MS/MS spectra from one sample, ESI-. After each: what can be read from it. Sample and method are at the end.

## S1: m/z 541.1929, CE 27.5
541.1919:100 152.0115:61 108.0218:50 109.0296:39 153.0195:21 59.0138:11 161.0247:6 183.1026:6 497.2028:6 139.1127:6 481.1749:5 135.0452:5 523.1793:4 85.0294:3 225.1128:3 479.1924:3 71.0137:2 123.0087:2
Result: Likely formula C25H34O13 ([M-H]-, ion C25H33O13-). Confidence 0.99.
Peak formulas, by exact mass: 541.1919 C25H33O13- precursor; 497.2028 C24H33O11- (CO2 lost); 479.1924 C24H31O10- (CH2O3 lost); 183.1026 C10H15O3-; 161.0247 C9H5O3-; 153.0195 C7H5O4-; 152.0115 C7H4O4-•; 139.1127 C9H15O-; 135.0452 C8H7O2-; 109.0296 C6H5O2-; 108.0218 C6H4O2-•; 85.0294 C4H5O2-; 59.0138 C2H3O2-

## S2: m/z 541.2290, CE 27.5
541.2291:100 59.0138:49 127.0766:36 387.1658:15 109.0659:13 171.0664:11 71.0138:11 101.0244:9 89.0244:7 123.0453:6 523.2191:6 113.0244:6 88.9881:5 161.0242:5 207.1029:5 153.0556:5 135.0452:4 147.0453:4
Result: Likely formula C26H38O12 ([M-H]-, ion C26H37O12-). Confidence 0.98.
Peak formulas, by exact mass: 541.2291 C26H37O12- precursor; 523.2191 C26H35O11- (H2O lost); 387.1658 C18H27O9-; 207.1029 C12H15O3-; 171.0664 C8H11O4-; 161.0242 C9H5O3-; 153.0556 C8H9O3-; 147.0453 C9H7O2-; 135.0452 C8H7O2-; 127.0766 C7H11O2-; 123.0453 C7H7O2-; 113.0244 C5H5O3-; 109.0659 C7H9O-; 101.0244 C4H5O3-; 89.0244 C3H5O3-; 88.9881 C2HO4-; 71.0138 C3H3O2-; 59.0138 C2H3O2-

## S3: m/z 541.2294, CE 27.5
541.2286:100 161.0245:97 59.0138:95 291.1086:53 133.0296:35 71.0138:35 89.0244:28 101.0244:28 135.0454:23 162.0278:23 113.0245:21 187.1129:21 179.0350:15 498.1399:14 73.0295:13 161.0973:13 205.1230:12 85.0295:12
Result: The ion is C26H37O12-. Confidence 1.00.
Peak formulas, by exact mass: 541.2286 C26H37O12- precursor; 291.1086 C12H19O8-; 205.1230 C13H17O2-; 187.1129 C13H15O-; 179.0350 C9H7O4-; 161.0973 C11H13O-; 161.0245 C9H5O3-; 135.0454 C8H7O2-; 133.0296 C8H5O2-; 113.0245 C5H5O3-; 101.0244 C4H5O3-; 89.0244 C3H5O3-; 85.0295 C4H5O2-; 73.0295 C3H5O2-; 71.0138 C3H3O2-; 59.0138 C2H3O2-

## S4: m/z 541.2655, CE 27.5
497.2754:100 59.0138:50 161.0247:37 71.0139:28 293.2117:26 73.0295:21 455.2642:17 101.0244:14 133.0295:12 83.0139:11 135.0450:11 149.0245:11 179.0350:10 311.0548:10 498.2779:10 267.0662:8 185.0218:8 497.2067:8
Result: Likely formula C27H42O11 ([M-H]-, ion C27H41O11-). Confidence 0.95.
Peak formulas, by exact mass: 497.2754 C26H41O9- (CO2 lost); 267.0662 C16H11O4-; 179.0350 C9H7O4-; 161.0247 C9H5O3-; 149.0245 C8H5O3-; 135.0450 C8H7O2-; 133.0295 C8H5O2-; 101.0244 C4H5O3-; 83.0139 C4H3O2-; 73.0295 C3H5O2-; 71.0139 C3H3O2-; 59.0138 C2H3O2-

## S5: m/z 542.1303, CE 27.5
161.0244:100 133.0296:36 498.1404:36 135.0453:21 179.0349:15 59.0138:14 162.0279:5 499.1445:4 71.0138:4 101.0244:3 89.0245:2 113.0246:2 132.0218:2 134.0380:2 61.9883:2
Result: Likely formula C26H25NO12 ([M-H]-, ion C26H24NO12-). Class: Organooxygen compounds. Confidence 0.98.
Ranked candidates for C26H25NO12 [M-H]-: N#CC(OC1OC(COC(=O)CC(=O)O)C(O)C(O)C1OC(=O)C=Cc1ccc(O)c(O)c1)c1ccccc1 (in silico), p=11%; N#CC(OC1OC(COC(=O)CC(=O)O)C(O)C(OC(=O)C=Cc2ccc(O)c(O)c2)C1O)c1ccccc1 (in silico), p=8%; other, p=81%
Peak formulas, by exact mass: 498.1404 C25H24NO10- (CO2 lost); 179.0349 C9H7O4-; 161.0244 C9H5O3-; 135.0453 C8H7O2-; 133.0296 C8H5O2-; 71.0138 C3H3O2-; 59.0138 C2H3O2-

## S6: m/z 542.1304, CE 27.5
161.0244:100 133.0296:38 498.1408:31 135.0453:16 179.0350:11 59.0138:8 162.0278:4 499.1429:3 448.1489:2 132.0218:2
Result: Likely formula C26H25NO12 ([M-H]-, ion C26H24NO12-). Class: Organooxygen compounds. Confidence 0.99.
Ranked candidates for C26H25NO12 [M-H]-: N#CC(OC1OC(COC(=O)CC(=O)O)C(O)C(O)C1OC(=O)C=Cc1ccc(O)c(O)c1)c1ccccc1 (in silico), p=11%; N#CC(OC1OC(COC(=O)CC(=O)O)C(O)C(OC(=O)C=Cc2ccc(O)c(O)c2)C1O)c1ccccc1 (in silico), p=8%; other, p=81%
Peak formulas, by exact mass: 498.1408 C25H24NO10- (CO2 lost); 179.0350 C9H7O4-; 161.0244 C9H5O3-; 135.0453 C8H7O2-; 133.0296 C8H5O2-; 59.0138 C2H3O2-

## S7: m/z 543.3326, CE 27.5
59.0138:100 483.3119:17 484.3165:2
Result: The ion is C32H47O7-. Confidence 0.94.
Peak formulas, by exact mass: 483.3119 C30H43O5- (C2H4O2 lost); 59.0138 C2H3O2-

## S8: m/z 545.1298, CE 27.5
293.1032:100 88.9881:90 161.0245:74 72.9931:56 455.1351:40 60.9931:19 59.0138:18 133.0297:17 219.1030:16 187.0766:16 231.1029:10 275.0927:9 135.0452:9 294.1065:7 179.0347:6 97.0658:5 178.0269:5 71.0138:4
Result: Ion C26H25O13-; neutral C26H26O13, RDBE 14; structure open.
Peak formulas, by exact mass: 455.1351 C24H23O9- (C2H2O4 lost); 293.1032 C15H17O6-; 275.0927 C15H15O5-; 231.1029 C14H15O3-; 219.1030 C13H15O3-; 187.0766 C12H11O2-; 179.0347 C9H7O4-; 161.0245 C9H5O3-; 135.0452 C8H7O2-; 133.0297 C8H5O2-; 97.0658 C6H9O-; 88.9881 C2HO4-; 72.9931 C2HO3-; 71.0138 C3H3O2-; 60.9931 CHO3-; 59.0138 C2H3O2-

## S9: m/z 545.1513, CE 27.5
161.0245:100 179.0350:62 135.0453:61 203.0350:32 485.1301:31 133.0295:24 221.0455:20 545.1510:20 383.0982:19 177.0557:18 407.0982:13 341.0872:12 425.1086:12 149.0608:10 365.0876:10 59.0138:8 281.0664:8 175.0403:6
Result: The ion is best explained as C23H29O15-.
Peak formulas, by exact mass: 545.1510 C23H29O15- precursor; 485.1301 C21H25O13- (C2H4O2 lost); 425.1086 C19H21O11-; 407.0982 C19H19O10-; 383.0982 C17H19O10-; 365.0876 C17H17O9-; 281.0664 C13H13O7-; 221.0455 C11H9O5-; 203.0350 C11H7O4-; 179.0350 C9H7O4-; 177.0557 C10H9O3-; 175.0403 C10H7O3-; 161.0245 C9H5O3-; 149.0608 C9H9O2-; 135.0453 C8H7O2-; 133.0295 C8H5O2-; 59.0138 C2H3O2-

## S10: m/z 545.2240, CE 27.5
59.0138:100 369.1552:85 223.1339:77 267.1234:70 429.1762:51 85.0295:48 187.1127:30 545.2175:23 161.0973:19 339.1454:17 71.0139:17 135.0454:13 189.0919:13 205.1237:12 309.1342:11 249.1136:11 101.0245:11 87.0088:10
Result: The ion is C25H37O13-. Confidence 0.99.
Peak formulas, by exact mass: 369.1552 C18H25O8-; 339.1454 C17H23O7-; 309.1342 C16H21O6-; 249.1136 C14H17O4-; 223.1339 C13H19O3-; 205.1237 C13H17O2-; 189.0919 C12H13O2-; 187.1127 C13H15O-; 161.0973 C11H13O-; 135.0454 C8H7O2-; 101.0245 C4H5O3-; 87.0088 C3H3O3-; 85.0295 C4H5O2-; 71.0139 C3H3O2-; 59.0138 C2H3O2-

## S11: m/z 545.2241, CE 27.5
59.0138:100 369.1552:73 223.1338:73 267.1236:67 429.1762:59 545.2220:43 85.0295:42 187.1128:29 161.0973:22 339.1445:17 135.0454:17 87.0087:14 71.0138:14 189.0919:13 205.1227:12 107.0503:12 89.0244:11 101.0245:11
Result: The ion is C25H37O13-. Confidence 0.99.
Peak formulas, by exact mass: 545.2220 C25H37O13- precursor; 267.1236 C14H19O5-; 223.1338 C13H19O3-; 189.0919 C12H13O2-; 187.1128 C13H15O-; 161.0973 C11H13O-; 135.0454 C8H7O2-; 107.0503 C7H7O-; 101.0245 C4H5O3-; 89.0244 C3H5O3-; 87.0087 C3H3O3-; 85.0295 C4H5O2-; 71.0138 C3H3O2-; 59.0138 C2H3O2-

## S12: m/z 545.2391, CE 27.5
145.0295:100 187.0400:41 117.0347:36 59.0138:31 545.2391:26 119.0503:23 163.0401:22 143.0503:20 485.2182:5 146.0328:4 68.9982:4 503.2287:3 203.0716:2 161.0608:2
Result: Likely formula C29H38O10 ([M-H]-, ion C29H37O10-). Confidence 0.99.
Peak formulas, by exact mass: 545.2391 C29H37O10- precursor; 485.2182 C27H33O8- (C2H4O2 lost); 187.0400 C11H7O3-; 163.0401 C9H7O3-; 145.0295 C9H5O2-; 143.0503 C10H7O-; 119.0503 C8H7O-; 117.0347 C8H5O-; 59.0138 C2H3O2-

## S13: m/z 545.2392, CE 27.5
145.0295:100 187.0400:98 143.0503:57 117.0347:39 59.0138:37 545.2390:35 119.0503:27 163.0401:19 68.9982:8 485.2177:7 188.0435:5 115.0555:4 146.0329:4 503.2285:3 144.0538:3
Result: Likely formula C29H38O10 ([M-H]-, ion C29H37O10-). Confidence 0.99.
Peak formulas, by exact mass: 545.2390 C29H37O10- precursor; 187.0400 C11H7O3-; 163.0401 C9H7O3-; 145.0295 C9H5O2-; 143.0503 C10H7O-; 119.0503 C8H7O-; 117.0347 C8H5O-; 68.9982 C3HO2-; 59.0138 C2H3O2-

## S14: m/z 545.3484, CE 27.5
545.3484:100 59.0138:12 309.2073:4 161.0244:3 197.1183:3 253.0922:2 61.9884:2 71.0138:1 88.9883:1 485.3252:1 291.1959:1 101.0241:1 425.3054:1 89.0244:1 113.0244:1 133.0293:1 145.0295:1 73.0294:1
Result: The ion is C32H49O7-. Confidence 0.95.
Peak formulas, by exact mass: 545.3484 C32H49O7- precursor; 309.2073 C18H29O4-; 197.1183 C11H17O3-; 161.0244 C9H5O3-; 145.0295 C9H5O2-; 133.0293 C8H5O2-; 113.0244 C5H5O3-; 101.0241 C4H5O3-; 89.0244 C3H5O3-; 88.9883 C2HO4-; 73.0294 C3H5O2-; 71.0138 C3H3O2-; 59.0138 C2H3O2-

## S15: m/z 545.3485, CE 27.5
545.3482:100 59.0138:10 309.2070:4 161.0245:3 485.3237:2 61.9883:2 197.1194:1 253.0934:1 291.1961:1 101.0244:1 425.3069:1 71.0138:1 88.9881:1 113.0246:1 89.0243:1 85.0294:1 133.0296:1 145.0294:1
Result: The ion is C32H49O7-. Confidence 0.95.
Peak formulas, by exact mass: 545.3482 C32H49O7- precursor; 425.3069 C28H41O3-; 309.2070 C18H29O4-; 197.1194 C11H17O3-; 161.0245 C9H5O3-; 145.0294 C9H5O2-; 133.0296 C8H5O2-; 113.0246 C5H5O3-; 101.0244 C4H5O3-; 89.0243 C3H5O3-; 88.9881 C2HO4-; 85.0294 C4H5O2-; 71.0138 C3H3O2-; 59.0138 C2H3O2-

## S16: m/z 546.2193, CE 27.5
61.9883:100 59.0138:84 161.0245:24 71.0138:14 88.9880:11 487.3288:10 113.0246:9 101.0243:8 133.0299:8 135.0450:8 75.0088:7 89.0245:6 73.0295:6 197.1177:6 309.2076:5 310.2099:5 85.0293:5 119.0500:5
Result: Best ion formula, uncertain: C24H36NO13-. Confidence 0.66.
Peak formulas, by exact mass: 309.2076 C18H29O4-; 161.0245 C9H5O3-; 135.0450 C8H7O2-; 133.0299 C8H5O2-; 119.0500 C8H7O-; 113.0246 C5H5O3-; 101.0243 C4H5O3-; 89.0245 C3H5O3-; 88.9880 C2HO4-; 85.0293 C4H5O2-; 75.0088 C2H3O3-; 73.0295 C3H5O2-; 71.0138 C3H3O2-; 59.0138 C2H3O2-

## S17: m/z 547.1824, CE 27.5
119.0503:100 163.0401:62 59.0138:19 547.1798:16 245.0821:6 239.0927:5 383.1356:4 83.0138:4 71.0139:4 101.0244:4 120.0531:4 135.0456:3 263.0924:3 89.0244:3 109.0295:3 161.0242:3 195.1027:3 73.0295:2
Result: Likely formula C27H32O12 ([M-H]-, ion C27H31O12-). Confidence 0.94.
Peak formulas, by exact mass: 547.1798 C27H31O12- precursor; 383.1356 C18H23O9-; 245.0821 C14H13O4-; 239.0927 C12H15O5-; 163.0401 C9H7O3-; 119.0503 C8H7O-; 83.0138 C4H3O2-; 59.0138 C2H3O2-

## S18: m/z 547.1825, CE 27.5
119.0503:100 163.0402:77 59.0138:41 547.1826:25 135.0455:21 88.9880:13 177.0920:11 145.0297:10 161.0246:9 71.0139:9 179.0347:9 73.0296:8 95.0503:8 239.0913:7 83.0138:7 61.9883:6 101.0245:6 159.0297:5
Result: Likely formula C27H32O12 ([M-H]-, ion C27H31O12-). Confidence 0.94.
Peak formulas, by exact mass: 547.1826 C27H31O12- precursor; 179.0347 C9H7O4-; 177.0920 C11H13O2-; 163.0402 C9H7O3-; 161.0246 C9H5O3-; 159.0297 C6H7O5-; 145.0297 C9H5O2-; 135.0455 C8H7O2-; 119.0503 C8H7O-; 101.0245 C4H5O3-; 95.0503 C6H7O-; 88.9880 C2HO4-; 83.0138 C4H3O2-; 73.0296 C3H5O2-; 71.0139 C3H3O2-; 59.0138 C2H3O2-

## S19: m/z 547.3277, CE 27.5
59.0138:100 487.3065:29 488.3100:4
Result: The ion is C31H47O8-. Confidence 0.97.
Peak formulas, by exact mass: 487.3065 C29H43O6- (C2H4O2 lost); 59.0138 C2H3O2-

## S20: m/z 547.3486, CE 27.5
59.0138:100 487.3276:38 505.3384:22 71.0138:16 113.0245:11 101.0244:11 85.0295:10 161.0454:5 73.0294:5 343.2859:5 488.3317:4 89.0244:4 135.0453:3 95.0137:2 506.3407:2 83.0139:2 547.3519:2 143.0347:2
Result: The ion is C28H51O10-. Confidence 0.99.
Peak formulas, by exact mass: 547.3519 C28H51O10- precursor; 505.3384 C26H49O9- (C2H2O lost); 487.3276 C26H47O8- (C2H4O2 lost); 343.2859 C20H39O4-; 161.0454 C6H9O5-; 113.0245 C5H5O3-; 101.0244 C4H5O3-; 85.0295 C4H5O2-; 73.0294 C3H5O2-; 71.0138 C3H3O2-; 59.0138 C2H3O2-

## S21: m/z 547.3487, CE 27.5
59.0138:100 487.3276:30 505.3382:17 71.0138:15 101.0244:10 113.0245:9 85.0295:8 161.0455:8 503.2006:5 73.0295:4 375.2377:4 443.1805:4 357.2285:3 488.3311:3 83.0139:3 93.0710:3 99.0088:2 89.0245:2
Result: The ion is C28H51O10-. Confidence 0.99.
Peak formulas, by exact mass: 505.3382 C26H49O9- (C2H2O lost); 487.3276 C26H47O8- (C2H4O2 lost); 161.0455 C6H9O5-; 113.0245 C5H5O3-; 101.0244 C4H5O3-; 85.0295 C4H5O2-; 73.0295 C3H5O2-; 71.0138 C3H3O2-; 59.0138 C2H3O2-

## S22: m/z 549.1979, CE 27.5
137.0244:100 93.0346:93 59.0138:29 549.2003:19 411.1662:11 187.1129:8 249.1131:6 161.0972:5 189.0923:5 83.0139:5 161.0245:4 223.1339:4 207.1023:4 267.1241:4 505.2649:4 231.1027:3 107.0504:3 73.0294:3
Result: Likely formula C27H34O12 ([M-H]-, ion C27H33O12-). Confidence 0.98.
Peak formulas, by exact mass: 549.2003 C27H33O12- precursor; 411.1662 C20H27O9-; 249.1131 C14H17O4-; 189.0923 C12H13O2-; 187.1129 C13H15O-; 161.0972 C11H13O-; 137.0244 C7H5O3-; 93.0346 C6H5O-; 83.0139 C4H3O2-; 59.0138 C2H3O2-

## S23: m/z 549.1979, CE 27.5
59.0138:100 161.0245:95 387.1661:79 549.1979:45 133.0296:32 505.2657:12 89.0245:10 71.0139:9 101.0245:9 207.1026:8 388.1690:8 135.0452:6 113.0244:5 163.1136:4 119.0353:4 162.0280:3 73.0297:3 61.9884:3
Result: The ion is C27H33O12-. Class: Fatty Acyls. Confidence 1.00.
Peak formulas, by exact mass: 549.1979 C27H33O12- precursor; 387.1661 C18H27O9-; 207.1026 C12H15O3-; 161.0245 C9H5O3-; 135.0452 C8H7O2-; 133.0296 C8H5O2-; 113.0244 C5H5O3-; 101.0245 C4H5O3-; 89.0245 C3H5O3-; 71.0139 C3H3O2-; 59.0138 C2H3O2-

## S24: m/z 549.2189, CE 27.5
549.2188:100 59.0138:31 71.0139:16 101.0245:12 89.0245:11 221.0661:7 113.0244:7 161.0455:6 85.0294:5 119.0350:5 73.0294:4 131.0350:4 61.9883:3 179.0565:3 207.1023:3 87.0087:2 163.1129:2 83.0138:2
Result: The ion is C24H37O14-. Class: Fatty Acyls. Confidence 1.00.
Peak formulas, by exact mass: 549.2188 C24H37O14- precursor; 207.1023 C12H15O3-; 179.0565 C6H11O6-; 163.1129 C11H15O-; 161.0455 C6H9O5-; 131.0350 C5H7O4-; 119.0350 C4H7O4-; 113.0244 C5H5O3-; 101.0245 C4H5O3-; 89.0245 C3H5O3-; 87.0087 C3H3O3-; 85.0294 C4H5O2-; 83.0138 C4H3O2-; 73.0294 C3H5O2-; 71.0139 C3H3O2-; 59.0138 C2H3O2-

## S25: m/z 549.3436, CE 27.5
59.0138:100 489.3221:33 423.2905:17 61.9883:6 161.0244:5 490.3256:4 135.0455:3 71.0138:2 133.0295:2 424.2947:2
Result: The ion is C31H49O8-. Confidence 1.00.
Peak formulas, by exact mass: 489.3221 C29H45O6- (C2H4O2 lost); 423.2905 C28H39O3-; 161.0244 C9H5O3-; 59.0138 C2H3O2-

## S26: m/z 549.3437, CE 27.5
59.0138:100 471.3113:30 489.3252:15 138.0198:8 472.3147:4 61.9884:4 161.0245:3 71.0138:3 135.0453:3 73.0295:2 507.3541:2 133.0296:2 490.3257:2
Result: The ion is C31H49O8-. Confidence 1.00.
Peak formulas, by exact mass: 471.3113 C29H43O5- (C2H6O3 lost); 59.0138 C2H3O2-

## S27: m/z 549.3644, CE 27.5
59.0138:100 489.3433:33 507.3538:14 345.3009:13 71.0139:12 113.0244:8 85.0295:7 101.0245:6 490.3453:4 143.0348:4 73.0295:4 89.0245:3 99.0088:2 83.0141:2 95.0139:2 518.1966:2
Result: The ion is C28H53O10-. Confidence 0.99.
Peak formulas, by exact mass: 507.3538 C26H51O9- (C2H2O lost); 489.3433 C26H49O8- (C2H4O2 lost); 345.3009 C20H41O4-; 113.0244 C5H5O3-; 101.0245 C4H5O3-; 85.0295 C4H5O2-; 71.0139 C3H3O2-; 59.0138 C2H3O2-

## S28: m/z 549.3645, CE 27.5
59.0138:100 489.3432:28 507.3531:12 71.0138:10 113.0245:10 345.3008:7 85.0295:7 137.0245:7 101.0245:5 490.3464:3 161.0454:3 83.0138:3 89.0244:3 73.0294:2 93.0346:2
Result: The ion is C28H53O10-. Confidence 0.99.
Peak formulas, by exact mass: 489.3432 C26H49O8- (C2H4O2 lost); 137.0245 C7H5O3-; 113.0245 C5H5O3-; 101.0245 C4H5O3-; 85.0295 C4H5O2-; 71.0138 C3H3O2-; 59.0138 C2H3O2-

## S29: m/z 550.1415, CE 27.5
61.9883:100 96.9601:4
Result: No confident match or formula.

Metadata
Study organism: Perilla frutescens
Instrument: Q Exactive
Project: Reference metabolome of Perilla frutescens, several tissues, redundant spectra removed
